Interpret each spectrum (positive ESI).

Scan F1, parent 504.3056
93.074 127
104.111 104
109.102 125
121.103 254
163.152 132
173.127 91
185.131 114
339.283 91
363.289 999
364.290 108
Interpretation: Level 3: LPE 20:3 | C25H46NO7P | [M+H]+. Double-bond position and branching are not determined. RT 6.6 min.

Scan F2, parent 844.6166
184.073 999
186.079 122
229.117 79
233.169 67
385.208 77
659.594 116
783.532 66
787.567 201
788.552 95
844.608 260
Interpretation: Ion formula C48H88NNaO7P+; adduct and structure open. Likely class: Glycerophospholipids. Another ion of the same compound would help confirm this. (p = 0.96). RT 8.6 min.

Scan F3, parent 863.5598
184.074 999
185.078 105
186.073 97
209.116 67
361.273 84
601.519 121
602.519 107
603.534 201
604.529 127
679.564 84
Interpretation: No confident match or formula. RT 8.8 min.

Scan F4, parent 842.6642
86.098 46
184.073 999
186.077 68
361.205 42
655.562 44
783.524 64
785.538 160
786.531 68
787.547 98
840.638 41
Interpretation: Level 3: PC 40:2 | C48H92NO8P | [M+H]+. RT 9.3 min.

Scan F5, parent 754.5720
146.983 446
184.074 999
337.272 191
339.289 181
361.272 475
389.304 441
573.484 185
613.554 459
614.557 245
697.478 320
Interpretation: Ion formula C43H81NO7P+; adduct and structure open. (p = 0.92). RT 9.6 min.

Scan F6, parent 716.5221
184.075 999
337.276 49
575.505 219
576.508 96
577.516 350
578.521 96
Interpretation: Ion formula C39H75NO8P+; adduct and structure open. Likely class: Glycerophospholipids. (p = 1.00). RT 10.0 min.

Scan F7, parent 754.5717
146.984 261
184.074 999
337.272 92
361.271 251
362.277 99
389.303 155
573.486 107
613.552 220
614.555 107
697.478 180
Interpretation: Ion formula C43H81NO7P+; adduct and structure open. (p = 0.92). RT 10.1 min.

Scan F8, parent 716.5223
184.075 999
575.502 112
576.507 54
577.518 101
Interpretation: Ion formula C39H75NO8P+; adduct and structure open. (p = 1.00). RT 10.6 min.

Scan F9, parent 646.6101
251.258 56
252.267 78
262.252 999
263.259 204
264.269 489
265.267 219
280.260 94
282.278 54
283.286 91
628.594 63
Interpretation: ceramide; Cer 42:3;O2; C42H79NO3; [M+H]+. RT 11.0 min.

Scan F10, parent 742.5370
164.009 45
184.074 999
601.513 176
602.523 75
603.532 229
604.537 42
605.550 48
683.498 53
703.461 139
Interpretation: Ion formula C41H77NO8P+; adduct and structure open. Likely class: Glycerophospholipids. (p = 0.99). RT 11.8 min.

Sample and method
Organism or sample type: Homo sapiens
MS platform: maXis
Clinical group: cystic fibrosis
Extract: ethyl acetate and methanol
Material: sputum
Method: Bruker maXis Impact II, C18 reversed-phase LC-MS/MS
Study: Longitudinal CF Sputum Samples
